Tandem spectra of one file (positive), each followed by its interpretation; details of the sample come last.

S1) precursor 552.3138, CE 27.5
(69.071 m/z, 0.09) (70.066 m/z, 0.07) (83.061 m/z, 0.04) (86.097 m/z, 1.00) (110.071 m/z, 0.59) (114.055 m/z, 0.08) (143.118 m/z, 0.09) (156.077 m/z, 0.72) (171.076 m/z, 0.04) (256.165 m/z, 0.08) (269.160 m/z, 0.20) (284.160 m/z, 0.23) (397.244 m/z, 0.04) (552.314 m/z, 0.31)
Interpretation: Main product ions: 156.077 C6H10N3O2+, 110.071 C5H8N3+, 86.097 C5H12N+. Ion C25H42N7O7+, likely [M+H]+ of C25H41N7O7; structure open.

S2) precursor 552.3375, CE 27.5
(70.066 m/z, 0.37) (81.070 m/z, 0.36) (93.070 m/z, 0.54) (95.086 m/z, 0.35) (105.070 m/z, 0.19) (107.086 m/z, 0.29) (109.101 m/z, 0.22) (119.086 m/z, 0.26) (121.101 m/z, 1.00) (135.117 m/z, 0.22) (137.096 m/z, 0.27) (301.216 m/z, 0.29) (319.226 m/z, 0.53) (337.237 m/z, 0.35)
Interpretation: Assigned ions: 121.101 C9H13+, 93.070 C7H9+, 81.070 C6H9+. Composition C26H50NO11+; not identified further.

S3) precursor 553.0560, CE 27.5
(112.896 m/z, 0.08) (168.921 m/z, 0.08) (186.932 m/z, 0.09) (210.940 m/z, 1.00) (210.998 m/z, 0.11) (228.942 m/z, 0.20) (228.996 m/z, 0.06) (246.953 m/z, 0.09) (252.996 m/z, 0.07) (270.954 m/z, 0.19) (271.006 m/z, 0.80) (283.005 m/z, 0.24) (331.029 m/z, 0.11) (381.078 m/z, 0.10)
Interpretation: Unknown.

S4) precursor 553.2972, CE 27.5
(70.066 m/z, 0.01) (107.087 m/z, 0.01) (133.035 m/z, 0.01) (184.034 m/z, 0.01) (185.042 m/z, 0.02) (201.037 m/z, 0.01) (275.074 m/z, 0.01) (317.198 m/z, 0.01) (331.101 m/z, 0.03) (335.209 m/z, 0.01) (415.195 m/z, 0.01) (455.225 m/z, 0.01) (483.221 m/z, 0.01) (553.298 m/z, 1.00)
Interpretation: No confident match or formula.

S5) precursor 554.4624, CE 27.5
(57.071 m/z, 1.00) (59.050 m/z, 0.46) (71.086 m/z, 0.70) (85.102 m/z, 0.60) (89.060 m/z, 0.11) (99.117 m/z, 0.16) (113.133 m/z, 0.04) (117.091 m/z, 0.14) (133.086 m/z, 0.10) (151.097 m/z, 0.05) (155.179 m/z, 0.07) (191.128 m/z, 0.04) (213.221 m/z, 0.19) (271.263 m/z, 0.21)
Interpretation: Ion C29H64NO8+, likely [M+NH4]+ of C29H60O8; structure open.
Candidates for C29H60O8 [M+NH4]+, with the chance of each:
- CCCCCCCCCCCCOCC(C)OCC(C)OCC(C)OCCOCCOCCOCCO (24%)
- CCCCCCCCCCCCCOCC(C)OCC(C)OCCOCCOCCOCCOCCO (8%)
- CCCCCCCCCCCCCCOCC(C)OCCOCCOCCOCCOCCOCCO (6%)
- CCCCCCCCCCCCCCCOCCOCCOCCOCCOCCOCCOCCO (6%)
- CCCCCCCCCCCOCC(C)OCC(C)OCC(C)OCC(C)OCCOCCOCCO (in silico) (4%)
- none of these (52%)

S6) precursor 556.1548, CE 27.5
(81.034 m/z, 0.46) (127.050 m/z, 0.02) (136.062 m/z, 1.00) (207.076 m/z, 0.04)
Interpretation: Composition C20H27N7O10P+; not identified further.

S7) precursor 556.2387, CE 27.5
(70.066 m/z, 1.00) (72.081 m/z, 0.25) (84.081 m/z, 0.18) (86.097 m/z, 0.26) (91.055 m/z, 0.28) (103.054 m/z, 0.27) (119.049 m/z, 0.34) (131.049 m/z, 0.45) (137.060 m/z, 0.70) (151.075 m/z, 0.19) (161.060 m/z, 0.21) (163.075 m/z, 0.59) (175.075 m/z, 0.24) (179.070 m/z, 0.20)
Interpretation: Composition C26H38NO12+; not identified further.

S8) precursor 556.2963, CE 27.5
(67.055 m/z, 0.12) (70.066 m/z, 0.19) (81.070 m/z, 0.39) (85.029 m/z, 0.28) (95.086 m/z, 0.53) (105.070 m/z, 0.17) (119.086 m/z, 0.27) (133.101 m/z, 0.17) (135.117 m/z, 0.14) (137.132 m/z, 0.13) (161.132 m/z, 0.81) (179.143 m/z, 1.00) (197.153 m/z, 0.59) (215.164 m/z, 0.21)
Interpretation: Ion C24H46NO13+, likely [M+NH4]+ of C24H42O13; structure open.

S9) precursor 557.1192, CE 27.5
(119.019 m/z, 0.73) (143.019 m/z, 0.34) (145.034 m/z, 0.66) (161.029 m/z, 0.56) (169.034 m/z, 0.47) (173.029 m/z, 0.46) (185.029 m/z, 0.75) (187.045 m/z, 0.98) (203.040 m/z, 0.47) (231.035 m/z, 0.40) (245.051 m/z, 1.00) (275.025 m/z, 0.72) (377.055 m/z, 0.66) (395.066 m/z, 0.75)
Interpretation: No annotation.

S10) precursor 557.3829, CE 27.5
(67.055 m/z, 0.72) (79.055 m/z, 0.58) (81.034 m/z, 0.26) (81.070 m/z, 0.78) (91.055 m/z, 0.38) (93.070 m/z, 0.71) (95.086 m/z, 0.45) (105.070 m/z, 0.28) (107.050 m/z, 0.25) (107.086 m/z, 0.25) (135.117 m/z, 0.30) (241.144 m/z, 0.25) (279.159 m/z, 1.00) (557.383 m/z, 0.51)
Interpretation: Fragment formulas: 279.159 C16H23O4+, 95.086 C7H11+, 93.070 C7H9+, 81.070 C6H9+, 79.055 C6H7+, 67.055 C5H7+. Composition C34H53O6+; not identified further.

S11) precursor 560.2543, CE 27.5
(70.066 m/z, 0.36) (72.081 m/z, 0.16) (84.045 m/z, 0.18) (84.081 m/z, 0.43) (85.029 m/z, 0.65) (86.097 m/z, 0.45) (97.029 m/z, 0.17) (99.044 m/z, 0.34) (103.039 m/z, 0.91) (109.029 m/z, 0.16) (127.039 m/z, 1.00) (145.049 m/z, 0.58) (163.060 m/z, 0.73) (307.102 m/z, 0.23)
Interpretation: Composition C22H42NO15+; not identified further.

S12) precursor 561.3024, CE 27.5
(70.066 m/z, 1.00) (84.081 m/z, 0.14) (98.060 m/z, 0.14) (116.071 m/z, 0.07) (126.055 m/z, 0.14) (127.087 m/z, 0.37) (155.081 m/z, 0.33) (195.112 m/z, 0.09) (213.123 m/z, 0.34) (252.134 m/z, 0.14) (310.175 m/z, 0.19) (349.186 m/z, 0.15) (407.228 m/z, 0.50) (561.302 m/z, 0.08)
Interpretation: Ion C27H41N6O7+, likely [M+H]+ of C27H40N6O7; structure open. Likely class: Polypeptides.
Candidates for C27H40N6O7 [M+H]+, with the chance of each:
- NCC(=O)N1CCCC1C(=O)N1CCCC1C(=O)N1CCCC1C(=O)N1CCCC1C(=O)N1CCCC1C(=O)O (47%)
- O=C(NCC(=O)N1CCCC1C(=O)N1CCCC1C(=O)N1CCCC1C(=O)N1CCCC1C(=O)O)C1CCCN1 (in silico) (3%)
- none of these (50%)

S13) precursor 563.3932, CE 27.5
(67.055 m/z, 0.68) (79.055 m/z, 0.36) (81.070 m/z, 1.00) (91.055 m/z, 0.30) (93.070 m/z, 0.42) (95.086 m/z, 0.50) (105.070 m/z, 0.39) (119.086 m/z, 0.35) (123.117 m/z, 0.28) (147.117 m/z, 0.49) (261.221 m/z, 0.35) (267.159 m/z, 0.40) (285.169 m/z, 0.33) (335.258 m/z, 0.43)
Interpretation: Composition C33H55O7+; not identified further.

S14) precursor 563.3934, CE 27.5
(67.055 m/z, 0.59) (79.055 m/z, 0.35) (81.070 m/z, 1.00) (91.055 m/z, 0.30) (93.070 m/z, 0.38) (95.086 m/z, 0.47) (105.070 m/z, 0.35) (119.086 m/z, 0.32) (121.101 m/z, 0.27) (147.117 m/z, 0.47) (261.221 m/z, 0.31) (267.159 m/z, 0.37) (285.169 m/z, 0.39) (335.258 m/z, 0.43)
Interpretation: Composition C33H55O7+; not identified further.

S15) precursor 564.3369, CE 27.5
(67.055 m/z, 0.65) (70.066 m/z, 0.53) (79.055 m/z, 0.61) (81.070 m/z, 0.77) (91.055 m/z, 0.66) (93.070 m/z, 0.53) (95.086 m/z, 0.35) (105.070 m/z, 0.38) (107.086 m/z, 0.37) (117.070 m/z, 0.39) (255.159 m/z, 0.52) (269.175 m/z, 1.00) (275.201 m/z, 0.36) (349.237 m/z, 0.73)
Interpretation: Assigned ions: 269.175 C15H25O4+, 93.070 C7H9+, 91.055 C7H7+, 81.070 C6H9+, 79.055 C6H7+, 67.055 C5H7+. Composition C27H50NO11+; not identified further.

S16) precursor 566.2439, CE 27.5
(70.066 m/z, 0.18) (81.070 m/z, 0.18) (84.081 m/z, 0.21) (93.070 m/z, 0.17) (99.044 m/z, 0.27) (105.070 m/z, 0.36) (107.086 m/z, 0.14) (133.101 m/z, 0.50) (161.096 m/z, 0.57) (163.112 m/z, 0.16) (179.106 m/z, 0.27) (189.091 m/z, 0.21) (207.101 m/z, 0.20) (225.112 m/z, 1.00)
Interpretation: Peaks explained: 225.112 C12H17O4+, 161.096 C11H13O+, 133.101 C10H13+, 105.070 C8H9+. Composition C24H40NO14+; not identified further.

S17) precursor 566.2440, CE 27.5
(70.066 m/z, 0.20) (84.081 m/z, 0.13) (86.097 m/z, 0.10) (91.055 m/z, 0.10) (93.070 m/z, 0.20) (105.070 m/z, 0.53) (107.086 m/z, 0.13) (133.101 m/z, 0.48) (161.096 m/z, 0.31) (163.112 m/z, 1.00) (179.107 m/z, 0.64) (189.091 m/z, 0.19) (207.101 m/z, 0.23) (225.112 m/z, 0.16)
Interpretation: Fragments: 179.107 C11H15O2+, 163.112 C11H15O+, 133.101 C10H13+, 105.070 C8H9+. Composition C24H40NO14+; not identified further.

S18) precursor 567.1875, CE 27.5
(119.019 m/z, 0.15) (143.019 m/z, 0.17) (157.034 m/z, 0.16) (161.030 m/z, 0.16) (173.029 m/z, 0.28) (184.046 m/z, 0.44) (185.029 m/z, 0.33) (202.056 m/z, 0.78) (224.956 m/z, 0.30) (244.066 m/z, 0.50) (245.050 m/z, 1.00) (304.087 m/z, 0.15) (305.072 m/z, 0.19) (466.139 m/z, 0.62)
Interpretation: No annotation.

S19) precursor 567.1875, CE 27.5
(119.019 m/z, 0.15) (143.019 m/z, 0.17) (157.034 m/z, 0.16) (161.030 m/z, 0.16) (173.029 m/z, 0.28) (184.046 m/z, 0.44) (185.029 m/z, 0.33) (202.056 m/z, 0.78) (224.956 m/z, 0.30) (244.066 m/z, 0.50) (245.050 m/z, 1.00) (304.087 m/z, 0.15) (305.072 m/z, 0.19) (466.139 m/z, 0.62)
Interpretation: Unknown.

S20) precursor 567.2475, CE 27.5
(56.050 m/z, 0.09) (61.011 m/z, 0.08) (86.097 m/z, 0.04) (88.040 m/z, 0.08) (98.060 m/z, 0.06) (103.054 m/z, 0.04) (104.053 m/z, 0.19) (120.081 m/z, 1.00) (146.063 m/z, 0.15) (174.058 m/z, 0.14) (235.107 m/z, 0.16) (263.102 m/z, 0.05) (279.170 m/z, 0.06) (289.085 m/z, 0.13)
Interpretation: Peaks explained: 235.107 C12H15N2O3+, 174.058 C7H12NO2S+, 146.063 C6H12NOS+, 120.081 C8H10N+, 104.053 C4H10NS+, 56.050 C3H6N+. Composition C26H39N4O8S+; not identified further.

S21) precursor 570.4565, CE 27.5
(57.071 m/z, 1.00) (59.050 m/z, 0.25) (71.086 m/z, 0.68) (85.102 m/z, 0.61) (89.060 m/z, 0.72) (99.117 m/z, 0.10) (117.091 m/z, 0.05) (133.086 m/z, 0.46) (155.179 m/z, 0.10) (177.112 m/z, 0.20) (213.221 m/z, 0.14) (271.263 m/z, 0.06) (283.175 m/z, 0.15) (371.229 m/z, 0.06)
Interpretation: Main product ions: 89.060 C4H9O2+, 85.102 C6H13+, 71.086 C5H11+, 57.071 C4H9+. Ion C29H64NO9+, likely [M+NH4]+ of C29H60O9; structure open.
Candidates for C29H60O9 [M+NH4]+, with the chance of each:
- CCCCCCCCCCOCC(C)OCC(C)OCC(C)OCCOCCOCCOCCOCCO (in silico) (21%)
- none of these (79%)

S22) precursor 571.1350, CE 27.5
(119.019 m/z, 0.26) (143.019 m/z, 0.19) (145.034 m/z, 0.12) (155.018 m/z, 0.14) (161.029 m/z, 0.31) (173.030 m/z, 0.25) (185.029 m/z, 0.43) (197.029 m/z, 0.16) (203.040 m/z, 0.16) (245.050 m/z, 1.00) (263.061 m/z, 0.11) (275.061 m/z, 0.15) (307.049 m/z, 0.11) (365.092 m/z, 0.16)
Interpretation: No confident match or formula.

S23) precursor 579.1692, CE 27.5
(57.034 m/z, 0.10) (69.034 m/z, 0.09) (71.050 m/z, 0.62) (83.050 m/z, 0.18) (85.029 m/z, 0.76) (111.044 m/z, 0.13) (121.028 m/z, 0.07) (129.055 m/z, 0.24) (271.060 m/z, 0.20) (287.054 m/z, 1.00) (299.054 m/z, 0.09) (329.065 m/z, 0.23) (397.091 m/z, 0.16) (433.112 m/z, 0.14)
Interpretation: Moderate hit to Kaempferitrin, CC1OC(Oc2cc(O)c3c(=O)c(OC4OC(C)C(O)C(O)C4O)c(-c4ccc(O)cc4)oc3c2)C(O)C(O)C1O; C27H30O14 as [M+H]+. The formula is firmer than the structure. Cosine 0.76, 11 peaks.

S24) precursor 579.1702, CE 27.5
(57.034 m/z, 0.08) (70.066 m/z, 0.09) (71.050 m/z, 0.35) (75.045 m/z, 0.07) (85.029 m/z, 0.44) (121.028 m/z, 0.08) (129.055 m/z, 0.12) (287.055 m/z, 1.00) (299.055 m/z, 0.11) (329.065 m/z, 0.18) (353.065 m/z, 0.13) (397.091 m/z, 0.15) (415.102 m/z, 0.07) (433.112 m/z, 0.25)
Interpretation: Level 3: C27H30O14 | [M+H]+ | Kaempferitrin or isomer | c1(O)ccc(-c2oc3cc(OC4OC(C)C(O)C(O)C4O)cc(O)c3c(=O)c2OC2OC(C)C(O)C(O)C2O)cc1. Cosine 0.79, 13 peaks.

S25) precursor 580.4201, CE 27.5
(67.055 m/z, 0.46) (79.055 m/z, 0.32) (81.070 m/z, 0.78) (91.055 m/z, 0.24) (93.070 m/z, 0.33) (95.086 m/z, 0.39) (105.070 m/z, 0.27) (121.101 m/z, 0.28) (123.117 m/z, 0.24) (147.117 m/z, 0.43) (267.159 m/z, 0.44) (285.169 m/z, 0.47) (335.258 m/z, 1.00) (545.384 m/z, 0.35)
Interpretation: Ion C33H58NO7+, likely [M+NH4]+ of C33H54O7; structure open.

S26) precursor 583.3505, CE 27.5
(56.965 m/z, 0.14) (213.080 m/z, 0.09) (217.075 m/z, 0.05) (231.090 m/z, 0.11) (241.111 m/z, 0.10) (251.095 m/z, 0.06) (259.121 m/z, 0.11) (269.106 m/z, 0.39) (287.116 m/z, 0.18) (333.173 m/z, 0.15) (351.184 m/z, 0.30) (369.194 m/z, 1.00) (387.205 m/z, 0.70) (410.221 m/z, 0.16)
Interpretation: Not annotated.

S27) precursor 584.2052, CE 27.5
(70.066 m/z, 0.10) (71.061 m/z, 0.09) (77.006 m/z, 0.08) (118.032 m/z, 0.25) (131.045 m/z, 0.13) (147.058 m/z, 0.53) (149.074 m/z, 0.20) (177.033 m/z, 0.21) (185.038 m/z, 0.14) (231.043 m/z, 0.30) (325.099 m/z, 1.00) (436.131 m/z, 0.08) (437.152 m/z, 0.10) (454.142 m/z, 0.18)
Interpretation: Ion C21H38N5O10S2+, likely [M+H]+ of C21H37N5O10S2; structure open.
Candidates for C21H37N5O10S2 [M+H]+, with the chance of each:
- CC(C)(CO)C(O)C(=O)NCCC(=O)NCCSSCC(NC(=O)CCC(N)C(=O)O)C(=O)NCC(=O)O (in silico) (23%)
- none of these (77%)

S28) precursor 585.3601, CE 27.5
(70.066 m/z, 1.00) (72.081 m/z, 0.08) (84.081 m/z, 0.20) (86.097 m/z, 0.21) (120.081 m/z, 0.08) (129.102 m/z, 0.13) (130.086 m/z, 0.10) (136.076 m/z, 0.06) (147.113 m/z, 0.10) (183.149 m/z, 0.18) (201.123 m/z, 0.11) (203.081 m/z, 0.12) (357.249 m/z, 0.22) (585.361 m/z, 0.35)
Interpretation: Fragment formulas: 357.249 C17H33N4O4+, 86.097 C5H12N+, 84.081 C5H10N+, 70.066 C4H8N+. Ion C27H49N6O8+, likely [M+H]+ of C27H48N6O8; structure open.
Candidates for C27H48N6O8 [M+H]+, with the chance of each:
- CCC(C)C(NC(=O)C1CCCN1C(=O)C(NC(=O)C(N)CC(=O)O)C(C)CC)C(=O)NC(CCCCN)C(=O)O (in silico) (10%)
- CC(C)CC(NC(=O)C1CCCN1C(=O)C(CC(C)C)NC(=O)C(N)CC(=O)O)C(=O)NC(CCCCN)C(=O)O (in silico) (4%)
- none of these (86%)

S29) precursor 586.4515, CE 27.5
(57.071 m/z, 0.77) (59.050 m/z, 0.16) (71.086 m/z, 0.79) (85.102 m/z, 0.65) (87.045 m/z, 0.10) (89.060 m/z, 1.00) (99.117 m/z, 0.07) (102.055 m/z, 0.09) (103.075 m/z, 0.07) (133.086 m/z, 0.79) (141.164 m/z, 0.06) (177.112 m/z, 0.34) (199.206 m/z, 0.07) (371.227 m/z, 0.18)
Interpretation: Composition C29H64NO10+; not identified further.

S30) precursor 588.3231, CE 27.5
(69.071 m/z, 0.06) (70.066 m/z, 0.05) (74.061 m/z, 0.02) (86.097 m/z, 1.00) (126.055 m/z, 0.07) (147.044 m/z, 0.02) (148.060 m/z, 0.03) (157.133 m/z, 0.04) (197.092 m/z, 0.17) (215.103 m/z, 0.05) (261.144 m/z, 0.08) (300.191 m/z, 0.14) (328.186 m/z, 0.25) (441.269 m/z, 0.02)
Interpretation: Ion C26H46N5O10+, likely [M+H]+ of C26H45N5O10; structure open.
Candidates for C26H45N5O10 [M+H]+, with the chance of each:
- CCC(C)C(NC(=O)C(C)NC(=O)C(NC(C)=O)C(C)O)C(=O)NC(C(=O)NC(CCC(=O)O)C(=O)O)C(C)CC (in silico) (15%)
- none of these (85%)

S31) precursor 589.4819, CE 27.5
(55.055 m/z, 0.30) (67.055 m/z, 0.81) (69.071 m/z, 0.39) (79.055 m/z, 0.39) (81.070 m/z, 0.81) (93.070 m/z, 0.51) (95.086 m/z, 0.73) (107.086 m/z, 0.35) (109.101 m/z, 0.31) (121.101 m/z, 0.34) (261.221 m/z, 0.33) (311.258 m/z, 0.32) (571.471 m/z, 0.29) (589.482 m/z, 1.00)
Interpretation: Ion formula probably C37H65O5+.

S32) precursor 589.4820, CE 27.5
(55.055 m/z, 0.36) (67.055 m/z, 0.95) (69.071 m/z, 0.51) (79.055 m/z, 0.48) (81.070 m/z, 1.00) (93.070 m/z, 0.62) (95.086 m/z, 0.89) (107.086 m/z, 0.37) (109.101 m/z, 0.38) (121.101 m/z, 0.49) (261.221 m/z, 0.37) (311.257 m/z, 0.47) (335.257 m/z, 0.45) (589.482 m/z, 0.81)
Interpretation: Peaks explained: 121.101 C9H13+, 95.086 C7H11+, 93.070 C7H9+, 81.070 C6H9+, 69.071 C5H9+, 67.055 C5H7+. Ion formula probably C37H65O5+.

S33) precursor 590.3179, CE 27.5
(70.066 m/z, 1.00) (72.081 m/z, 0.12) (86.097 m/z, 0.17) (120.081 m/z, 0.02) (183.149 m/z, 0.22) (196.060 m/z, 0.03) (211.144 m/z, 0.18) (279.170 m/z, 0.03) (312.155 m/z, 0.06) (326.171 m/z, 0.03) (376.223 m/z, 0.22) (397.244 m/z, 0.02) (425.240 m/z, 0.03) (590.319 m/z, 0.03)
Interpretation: Ion C29H44N5O8+, likely [M+H]+ of C29H43N5O8; structure open.

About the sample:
Organism listed for the study: Polygonatum cyrtonema
Acquired on: Q Exactive
Study: Reference metabolome of Polygonatum cyrtonema, several tissues, redundant spectra removed
